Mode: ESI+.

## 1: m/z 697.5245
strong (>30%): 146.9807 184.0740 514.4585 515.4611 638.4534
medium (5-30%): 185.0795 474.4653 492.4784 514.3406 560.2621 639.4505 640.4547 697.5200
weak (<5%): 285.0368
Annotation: C37H75N2NaO6P+; most likely C37H75N2O6P as [M+Na]+. No structure assigned. Class: Sphingolipids. (p = 0.96). tR 483 s.
Peak formulas, by exact mass: 697.5200 = precursor; 639.4505 = C33H65N2NaO6P+; 638.4534 = C34H66NNaO6P+

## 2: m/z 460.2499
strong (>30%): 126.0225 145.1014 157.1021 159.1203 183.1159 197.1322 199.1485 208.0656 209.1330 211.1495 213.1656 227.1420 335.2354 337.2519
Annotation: Precursor ion composition C26H38NO4S+; no structure assigned. tR 209 s.
Peak formulas, by exact mass: 337.2519 = C24H33O+; 335.2354 = C24H31O+; 227.1420 = C16H19O+; 213.1656 = C16H21+; 211.1495 = C16H19+; 209.1330 = C16H17+; 208.0656 = C7H14NO4S+; 199.1485 = C15H19+; 197.1322 = C15H17+; 183.1159 = C14H15+; 159.1203 = C9H19S+; 157.1021 = C12H13+; 145.1014 = C11H13+; 126.0225 = C2H8NO3S+

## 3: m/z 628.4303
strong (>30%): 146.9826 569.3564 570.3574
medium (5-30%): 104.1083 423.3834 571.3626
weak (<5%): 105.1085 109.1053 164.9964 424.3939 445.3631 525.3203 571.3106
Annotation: Lipid LPC 24:1 (C32H64NO7P, [M+Na]+); chains and positions are not fixed. (p = 0.95). tR 456 s.
Peak formulas, by exact mass: 569.3564 = C29H55NaO7P+; 146.9826 = C2H5NaO4P+; 104.1083 = C5H14NO+

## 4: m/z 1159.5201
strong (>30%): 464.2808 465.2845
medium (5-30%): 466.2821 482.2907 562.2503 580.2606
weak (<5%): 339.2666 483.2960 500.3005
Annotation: [2M+H]+ of C26H45NO9S2; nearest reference CC(CCC(=O)NCCS(=O)(=O)O)C1CCC2C3CCC4CC(OS(=O)(=O)O)CCC4(C)C3CC(O)C12C, or a close isomer. tR 217 s.

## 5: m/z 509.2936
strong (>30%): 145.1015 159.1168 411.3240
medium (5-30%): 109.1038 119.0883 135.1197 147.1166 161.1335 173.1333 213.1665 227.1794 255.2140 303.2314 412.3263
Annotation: Level 3: related to the [M+H-2H2O]+ ion of CARP toxin, CC(CCCC(CO)COS(=O)(=O)O)C1CCC2C3C(O)CC4CC(O)CCC4(C)C3CC(O)C12C, with +C (+12.0000 Da). That gives C28H45O6S+. The formula is firmer than the structure. tR 319 s.
Peak formulas, by exact mass: 411.3240 = C28H43O2+; 303.2314 = C20H31O2+; 255.2140 = C16H31S+; 227.1794 = C17H23+; 213.1665 = C13H25S+; 173.1333 = C13H17+; 161.1335 = C12H17+; 159.1168 = C12H15+; 147.1166 = C11H15+; 145.1015 = C11H13+; 119.0883 = C6H15S+

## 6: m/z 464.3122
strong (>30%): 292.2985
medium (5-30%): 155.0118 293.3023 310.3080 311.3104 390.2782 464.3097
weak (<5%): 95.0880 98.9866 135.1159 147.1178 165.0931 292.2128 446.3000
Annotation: C23H47NO6P+; most likely C23H46NO6P as [M+H]+. No structure assigned. Class: Glycerophospholipids. (p = 0.99). tR 368 s.
Chance of each structure for C23H46NO6P [M+H]+: CCCCCC=CCC=CCCCCCCCCNCCOP(=O)(O)OCC(O)CO (in silico): 14%; none of these: 86%
Peak formulas, by exact mass: 464.3097 = precursor; 390.2782 = C20H41NO4P+; 292.2985 = C20H38N+

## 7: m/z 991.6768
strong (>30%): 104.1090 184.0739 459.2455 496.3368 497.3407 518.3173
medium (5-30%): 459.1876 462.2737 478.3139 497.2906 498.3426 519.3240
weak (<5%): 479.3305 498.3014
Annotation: Composition C48H101N2O14P2+; not identified further. Class: Glycerophospholipids. (p = 0.97). tR 355 s.
Peak formulas, by exact mass: 184.0739 = C5H15NO4P+

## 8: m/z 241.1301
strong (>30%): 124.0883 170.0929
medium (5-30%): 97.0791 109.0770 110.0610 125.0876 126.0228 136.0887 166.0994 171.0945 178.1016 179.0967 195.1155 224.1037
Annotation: C10H17N4O3+; most likely C10H16N4O3 as [M+H]+. No structure assigned. Class: Peptidomimetics. (p = 0.95). tR 214 s.
Chance of each structure for C10H16N4O3 [M+H]+: Balenine, Cn1cnc(CC(NC(=O)CCN)C(=O)O)c1: 10%; Anserine, Cn1cncc1CC(NC(=O)CCN)C(=O)O: 10%; 2-(3-aminopropanoylamino)-3-(4H-imidazol-4-yl)butanoic acid, CC(C1C=NC=N1)C(NC(=O)CCN)C(=O)O: 5%; none of these: 75%
Peak formulas, by exact mass: 224.1037 = C10H14N3O3+; 170.0929 = C7H12N3O2+; 124.0883 = C6H10N3+; 110.0610 = C6H8NO+; 109.0770 = C6H9N2+

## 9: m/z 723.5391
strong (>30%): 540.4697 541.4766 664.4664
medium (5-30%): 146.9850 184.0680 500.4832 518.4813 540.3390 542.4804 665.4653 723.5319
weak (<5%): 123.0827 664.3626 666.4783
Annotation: C39H77N2NaO6P+; most likely C39H77N2O6P as [M+Na]+. No structure assigned. (p = 0.95). tR 488 s.
Peak formulas, by exact mass: 665.4653 = C35H67N2NaO6P+; 664.4664 = C36H68NNaO6P+; 146.9850 = C4H4O4P+

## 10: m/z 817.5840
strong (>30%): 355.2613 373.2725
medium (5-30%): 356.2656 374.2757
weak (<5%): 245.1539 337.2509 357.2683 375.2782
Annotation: Composition C48H81O10+; not identified further. Class: Steroids and steroid derivatives. (p = 1.00). tR 297 s.
Chance of each structure for C24H40O5 [2M+H]+: cholic acid, CC(CCC(=O)O)C1CCC2C3C(O)CC4CC(O)CCC4(C)C3CC(O)C12C: 30%; none of these: 70%
Peak formulas, by exact mass: 373.2725 = C24H37O3+; 355.2613 = C24H35O2+; 337.2509 = C24H33O+

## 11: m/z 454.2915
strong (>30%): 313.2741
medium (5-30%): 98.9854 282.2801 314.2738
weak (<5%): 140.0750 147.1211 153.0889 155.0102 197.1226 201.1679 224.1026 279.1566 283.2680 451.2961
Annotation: [M+H]+ of LPE 16:0, C21H44NO7P (rule-based lipid annotation). Branching and the place of the chain on the backbone are not determined. tR 351 s.
Peak formulas, by exact mass: 313.2741 = C19H37O3+; 282.2801 = C18H36NO+; 155.0102 = C3H8O5P+; 98.9854 = H4O4P+

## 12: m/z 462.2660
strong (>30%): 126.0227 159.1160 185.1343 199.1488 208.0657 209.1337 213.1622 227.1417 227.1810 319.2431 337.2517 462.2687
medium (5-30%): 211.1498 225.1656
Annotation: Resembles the [M+H-2H2O]+ spectrum of Taurodeoxycholic acid (CC(CCC(=O)NCCS(=O)(=O)O)C1CCC2C3CCC4CC(O)CCC4(C)C3CC(O)C12C, m/z 464.2829); the precursor differs by -H2. Ion formula C26H40NO4S+. The link is tentative. tR 227 s.
Peak formulas, by exact mass: 462.2687 = precursor; 337.2517 = C24H33O+; 319.2431 = C24H31+; 227.1810 = C17H23+; 227.1417 = C16H19O+; 225.1656 = C17H21+; 211.1498 = C16H19+; 209.1337 = C16H17+; 208.0657 = C7H14NO4S+; 199.1488 = C15H19+; 185.1343 = C14H17+; 159.1160 = C12H15+; 126.0227 = C2H8NO3S+

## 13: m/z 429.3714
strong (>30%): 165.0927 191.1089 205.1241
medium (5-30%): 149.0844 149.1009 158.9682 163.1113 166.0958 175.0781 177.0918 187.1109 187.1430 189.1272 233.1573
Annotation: Composition C29H49O2+; not identified further. (p = 0.96). tR 530 s.
Peak formulas, by exact mass: 205.1241 = C13H17O2+; 191.1089 = C12H15O2+; 189.1272 = C13H17O+; 187.1109 = C13H15O+; 177.0918 = C11H13O2+; 165.0927 = C10H13O2+; 163.1113 = C11H15O+

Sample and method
Source given for the study: animalia
Mass spectrometer: maXis
Preparation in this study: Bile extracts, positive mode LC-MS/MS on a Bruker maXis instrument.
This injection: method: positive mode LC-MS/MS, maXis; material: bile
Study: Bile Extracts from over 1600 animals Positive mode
Keywords: Bile Acids, Animals, Bile Salts
Repository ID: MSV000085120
